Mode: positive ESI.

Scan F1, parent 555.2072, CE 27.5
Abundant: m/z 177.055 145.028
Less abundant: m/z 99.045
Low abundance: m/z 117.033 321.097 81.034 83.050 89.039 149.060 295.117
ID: Composition C26H35O13+; not identified further. Estimated probability 1.00.
Annotated peaks: m/z 99.045 C5H7O2+ | m/z 117.033 C8H5O+ | m/z 145.028 C9H5O2+ | m/z 177.055 C10H9O3+

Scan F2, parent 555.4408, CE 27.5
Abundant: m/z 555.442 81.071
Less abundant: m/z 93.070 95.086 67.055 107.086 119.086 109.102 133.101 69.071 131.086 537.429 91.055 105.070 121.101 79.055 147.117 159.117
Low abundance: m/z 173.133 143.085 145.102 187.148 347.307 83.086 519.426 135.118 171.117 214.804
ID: Composition C36H59O4+; not identified further. Estimated probability 0.97.
Annotated peaks: m/z 67.055 C5H7+ | m/z 69.071 C5H9+ | m/z 79.055 C6H7+ | m/z 81.071 C6H9+ | m/z 83.086 C6H11+ | m/z 91.055 C7H7+ | m/z 93.070 C7H9+ | m/z 95.086 C7H11+ | m/z 105.070 C8H9+ | m/z 107.086 C8H11+ | m/z 109.102 C8H13+ | m/z 119.086 C9H11+ | m/z 121.101 C9H13+ | m/z 131.086 C10H11+ | m/z 133.101 C10H13+ | m/z 135.118 C10H15+ | m/z 143.085 C11H11+ | m/z 145.102 C11H13+ | m/z 147.117 C11H15+ | m/z 159.117 C12H15+ | m/z 171.117 C13H15+ | m/z 173.133 C13H17+ | m/z 187.148 C14H19+ | m/z 537.429 C36H57O3+ (H2O lost) | m/z 555.442 C36H59O4+ precursor

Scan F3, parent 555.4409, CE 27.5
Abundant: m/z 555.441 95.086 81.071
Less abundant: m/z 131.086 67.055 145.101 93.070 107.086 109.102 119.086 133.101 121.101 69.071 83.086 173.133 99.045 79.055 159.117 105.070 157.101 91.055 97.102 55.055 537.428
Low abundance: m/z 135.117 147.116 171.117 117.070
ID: Composition C36H59O4+; not identified further. Estimated probability 0.97.
Annotated peaks: m/z 55.055 C4H7+ | m/z 67.055 C5H7+ | m/z 69.071 C5H9+ | m/z 79.055 C6H7+ | m/z 81.071 C6H9+ | m/z 83.086 C6H11+ | m/z 91.055 C7H7+ | m/z 93.070 C7H9+ | m/z 95.086 C7H11+ | m/z 97.102 C7H13+ | m/z 99.045 C5H7O2+ | m/z 105.070 C8H9+ | m/z 107.086 C8H11+ | m/z 109.102 C8H13+ | m/z 117.070 C9H9+ | m/z 119.086 C9H11+ | m/z 121.101 C9H13+ | m/z 131.086 C10H11+ | m/z 133.101 C10H13+ | m/z 135.117 C10H15+ | m/z 145.101 C11H13+ | m/z 147.116 C11H15+ | m/z 157.101 C12H13+ | m/z 159.117 C12H15+ | m/z 171.117 C13H15+ | m/z 173.133 C13H17+ | m/z 555.441 C36H59O4+ precursor

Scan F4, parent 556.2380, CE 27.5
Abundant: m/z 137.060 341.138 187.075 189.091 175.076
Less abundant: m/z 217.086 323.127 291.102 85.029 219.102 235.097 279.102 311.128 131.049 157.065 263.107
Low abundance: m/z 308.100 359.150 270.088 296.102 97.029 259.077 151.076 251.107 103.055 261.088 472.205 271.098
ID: COc1cc(C(O)C2COC(c3ccc(OC4OC(CO)C(O)C(O)C4O)c(OC)c3)C2CO)ccc1O or a close isomer (C26H34O12, [M+NH4]+). Likely class: Lignan glycosides. Estimated probability 0.93.
Ranked candidates for C26H34O12 [M+NH4]+: 0.08 olivil 4-O-glucopyranoside, COc1cc(CC2(O)COC(c3ccc(OC4OC(CO)C(O)C(O)C4O)c(OC)c3)C2CO)ccc1O | 0.08 COc1cc(C(O)C2COC(c3ccc(OC4OC(CO)C(O)C(O)C4O)c(OC)c3)C2CO)ccc1O | 0.06 Olivil 4'-O-glucoside, COc1cc(C2OCC(O)(Cc3ccc(OC4OC(CO)C(O)C(O)C4O)c(OC)c3)C2CO)ccc1O | 0.05 COc1cc2c(cc1O)CC(O)(CO)C(CO)C2c1ccc(OC2OC(CO)C(O)C(O)C2O)c(OC)c1 | 0.04 Tanegoside (Not validated), COc1cc(C2OCC(C(OC3OC(CO)C(O)C(O)C3O)c3ccc(O)c(OC)c3)C2CO)ccc1O | 0.69 none of these
Annotated peaks: m/z 85.029 C4H5O2+ | m/z 131.049 C9H7O+ | m/z 137.060 C8H9O2+ | m/z 157.065 C11H9O+ | m/z 175.076 C11H11O2+ | m/z 187.075 C12H11O2+ | m/z 189.091 C12H13O2+ | m/z 217.086 C13H13O3+ | m/z 219.102 C13H15O3+ | m/z 235.097 C13H15O4+ | m/z 263.107 C18H15O2+ | m/z 279.102 C18H15O3+ | m/z 291.102 C19H15O3+

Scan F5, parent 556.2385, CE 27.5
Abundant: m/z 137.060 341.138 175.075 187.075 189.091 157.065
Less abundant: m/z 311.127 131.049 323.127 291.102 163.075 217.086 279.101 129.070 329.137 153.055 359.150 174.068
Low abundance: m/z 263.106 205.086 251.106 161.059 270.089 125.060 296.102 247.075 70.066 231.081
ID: Level 2: C26H34O12 | [M+NH4]+ | COc1cc(C(O)C2COC(c3ccc(OC4OC(CO)C(O)C(O)C4O)c(OC)c3)C2CO)ccc1O Regioisomers cannot be ruled out by MS2. Class: Lignans, neolignans and related compounds / Lignan glycosides.
Annotated peaks: m/z 125.060 C7H9O2+ | m/z 129.070 C10H9+ | m/z 131.049 C9H7O+ | m/z 137.060 C8H9O2+ | m/z 153.055 C8H9O3+ | m/z 157.065 C11H9O+ | m/z 161.059 C10H9O2+ | m/z 163.075 C10H11O2+ | m/z 175.075 C11H11O2+ | m/z 187.075 C12H11O2+ | m/z 189.091 C12H13O2+ | m/z 205.086 C12H13O3+ | m/z 217.086 C13H13O3+ | m/z 231.081 C17H11O+ | m/z 247.075 C17H11O2+ | m/z 251.106 C17H15O2+ | m/z 263.106 C18H15O2+ | m/z 279.101 C18H15O3+ | m/z 291.102 C19H15O3+ | m/z 359.150 C20H23O6+

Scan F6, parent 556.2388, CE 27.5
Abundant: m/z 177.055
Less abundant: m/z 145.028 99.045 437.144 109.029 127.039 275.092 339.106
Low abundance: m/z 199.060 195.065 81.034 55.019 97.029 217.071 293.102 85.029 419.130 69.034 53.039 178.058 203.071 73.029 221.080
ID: Ion C26H38NO12+, likely [M+NH4]+ of C26H34O12; structure open. Estimated probability 0.99.
Annotated peaks: m/z 55.019 C3H3O+ | m/z 81.034 C5H5O+ | m/z 97.029 C5H5O2+ | m/z 99.045 C5H7O2+ | m/z 109.029 C6H5O2+ | m/z 127.039 C6H7O3+ | m/z 145.028 C9H5O2+ | m/z 177.055 C10H9O3+ | m/z 195.065 C10H11O4+ | m/z 199.060 C9H11O5+ | m/z 275.092 C15H15O5+ | m/z 339.106 C16H19O8+ | m/z 437.144 C21H25O10+

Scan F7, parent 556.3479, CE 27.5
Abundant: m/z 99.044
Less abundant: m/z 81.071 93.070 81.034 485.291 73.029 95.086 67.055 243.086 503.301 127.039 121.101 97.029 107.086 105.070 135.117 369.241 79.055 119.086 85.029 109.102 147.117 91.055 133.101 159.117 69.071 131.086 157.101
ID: Ion C29H50NO9+, likely [M+NH4]+ of C29H46O9; structure open. Estimated probability 0.96.
Annotated peaks: m/z 67.055 C5H7+ | m/z 69.071 C5H9+ | m/z 73.029 C3H5O2+ | m/z 79.055 C6H7+ | m/z 81.034 C5H5O+ | m/z 81.071 C6H9+ | m/z 85.029 C4H5O2+ | m/z 91.055 C7H7+ | m/z 93.070 C7H9+ | m/z 95.086 C7H11+ | m/z 97.029 C5H5O2+ | m/z 99.044 C5H7O2+ | m/z 105.070 C8H9+ | m/z 107.086 C8H11+ | m/z 109.102 C8H13+ | m/z 119.086 C9H11+ | m/z 121.101 C9H13+ | m/z 127.039 C6H7O3+ | m/z 131.086 C10H11+ | m/z 133.101 C10H13+ | m/z 135.117 C10H15+ | m/z 147.117 C11H15+ | m/z 157.101 C12H13+ | m/z 159.117 C12H15+ | m/z 243.086 C11H15O6+ | m/z 485.291 C29H41O6+ (H9NO3 lost) | m/z 503.301 C29H43O7+ (2 H2O + NH3 lost)

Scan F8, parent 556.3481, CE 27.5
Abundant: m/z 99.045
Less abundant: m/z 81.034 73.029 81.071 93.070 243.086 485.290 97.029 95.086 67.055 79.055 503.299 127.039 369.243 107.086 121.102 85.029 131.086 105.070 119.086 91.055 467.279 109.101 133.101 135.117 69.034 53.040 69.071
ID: Ion C29H50NO9+, likely [M+NH4]+ of C29H46O9; structure open. Estimated probability 0.96.
Annotated peaks: m/z 67.055 C5H7+ | m/z 69.034 C4H5O+ | m/z 69.071 C5H9+ | m/z 73.029 C3H5O2+ | m/z 79.055 C6H7+ | m/z 81.034 C5H5O+ | m/z 81.071 C6H9+ | m/z 85.029 C4H5O2+ | m/z 91.055 C7H7+ | m/z 93.070 C7H9+ | m/z 95.086 C7H11+ | m/z 97.029 C5H5O2+ | m/z 99.045 C5H7O2+ | m/z 105.070 C8H9+ | m/z 107.086 C8H11+ | m/z 109.101 C8H13+ | m/z 119.086 C9H11+ | m/z 121.102 C9H13+ | m/z 127.039 C6H7O3+ | m/z 131.086 C10H11+ | m/z 133.101 C10H13+ | m/z 135.117 C10H15+ | m/z 243.086 C11H15O6+ | m/z 467.279 C29H39O5+ (H11NO4 lost) | m/z 485.290 C29H41O6+ (H9NO3 lost) | m/z 503.299 C29H43O7+ (2 H2O + NH3 lost)

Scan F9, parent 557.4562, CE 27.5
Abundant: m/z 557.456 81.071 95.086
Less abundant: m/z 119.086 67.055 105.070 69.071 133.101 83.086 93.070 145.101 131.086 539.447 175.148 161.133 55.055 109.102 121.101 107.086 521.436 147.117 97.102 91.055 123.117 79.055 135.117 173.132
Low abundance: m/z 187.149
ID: Composition C36H61O4+; not identified further. Likely class: Fatty Acyls. Estimated probability 1.00.
Annotated peaks: m/z 55.055 C4H7+ | m/z 67.055 C5H7+ | m/z 69.071 C5H9+ | m/z 79.055 C6H7+ | m/z 81.071 C6H9+ | m/z 83.086 C6H11+ | m/z 91.055 C7H7+ | m/z 93.070 C7H9+ | m/z 95.086 C7H11+ | m/z 97.102 C7H13+ | m/z 105.070 C8H9+ | m/z 107.086 C8H11+ | m/z 109.102 C8H13+ | m/z 119.086 C9H11+ | m/z 121.101 C9H13+ | m/z 123.117 C9H15+ | m/z 131.086 C10H11+ | m/z 133.101 C10H13+ | m/z 135.117 C10H15+ | m/z 145.101 C11H13+ | m/z 147.117 C11H15+ | m/z 161.133 C12H17+ | m/z 173.132 C13H17+ | m/z 175.148 C13H19+ | m/z 187.149 C14H19+ | m/z 521.436 C36H57O2+ (2 H2O lost) | m/z 539.447 C36H59O3+ (H2O lost) | m/z 557.456 C36H61O4+ precursor

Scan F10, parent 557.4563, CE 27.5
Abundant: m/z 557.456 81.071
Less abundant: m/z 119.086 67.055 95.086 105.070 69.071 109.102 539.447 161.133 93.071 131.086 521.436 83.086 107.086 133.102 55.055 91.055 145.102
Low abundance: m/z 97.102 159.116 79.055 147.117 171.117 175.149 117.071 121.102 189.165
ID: Composition C36H61O4+; not identified further. Likely class: Fatty Acyls. Estimated probability 1.00.
Annotated peaks: m/z 55.055 C4H7+ | m/z 67.055 C5H7+ | m/z 69.071 C5H9+ | m/z 79.055 C6H7+ | m/z 81.071 C6H9+ | m/z 83.086 C6H11+ | m/z 91.055 C7H7+ | m/z 93.071 C7H9+ | m/z 95.086 C7H11+ | m/z 97.102 C7H13+ | m/z 105.070 C8H9+ | m/z 107.086 C8H11+ | m/z 109.102 C8H13+ | m/z 117.071 C9H9+ | m/z 119.086 C9H11+ | m/z 121.102 C9H13+ | m/z 131.086 C10H11+ | m/z 133.102 C10H13+ | m/z 145.102 C11H13+ | m/z 147.117 C11H15+ | m/z 159.116 C12H15+ | m/z 161.133 C12H17+ | m/z 171.117 C13H15+ | m/z 175.149 C13H19+ | m/z 189.165 C14H21+ | m/z 521.436 C36H57O2+ (2 H2O lost) | m/z 539.447 C36H59O3+ (H2O lost) | m/z 557.456 C36H61O4+ precursor

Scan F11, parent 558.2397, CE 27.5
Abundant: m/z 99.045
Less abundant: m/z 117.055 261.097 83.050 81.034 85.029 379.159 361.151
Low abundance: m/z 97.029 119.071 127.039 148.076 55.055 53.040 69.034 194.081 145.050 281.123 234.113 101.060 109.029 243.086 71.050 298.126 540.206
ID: Ion C22H40NO15+, likely [M+NH4]+ of C22H36O15; structure open. Likely class: Saccharolipids. Estimated probability 0.99.
Annotated peaks: m/z 81.034 C5H5O+ | m/z 83.050 C5H7O+ | m/z 85.029 C4H5O2+ | m/z 97.029 C5H5O2+ | m/z 99.045 C5H7O2+ | m/z 117.055 C5H9O3+ | m/z 119.071 C5H11O3+ | m/z 127.039 C6H7O3+ | m/z 261.097 C11H17O7+ | m/z 361.151 C16H25O9+ | m/z 379.159 C16H27O10+

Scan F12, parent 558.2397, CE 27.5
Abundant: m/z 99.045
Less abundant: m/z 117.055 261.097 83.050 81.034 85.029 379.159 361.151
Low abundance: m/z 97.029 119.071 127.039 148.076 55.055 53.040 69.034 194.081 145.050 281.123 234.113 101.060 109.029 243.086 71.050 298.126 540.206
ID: Ion C22H40NO15+, likely [M+NH4]+ of C22H36O15; structure open. Likely class: Saccharolipids. Estimated probability 0.99.
Annotated peaks: m/z 81.034 C5H5O+ | m/z 83.050 C5H7O+ | m/z 85.029 C4H5O2+ | m/z 97.029 C5H5O2+ | m/z 99.045 C5H7O2+ | m/z 117.055 C5H9O3+ | m/z 119.071 C5H11O3+ | m/z 127.039 C6H7O3+ | m/z 261.097 C11H17O7+ | m/z 361.151 C16H25O9+ | m/z 379.159 C16H27O10+

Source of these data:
Species named by the depositors: Coptis chinensis
Instrument: Q Exactive
Dataset: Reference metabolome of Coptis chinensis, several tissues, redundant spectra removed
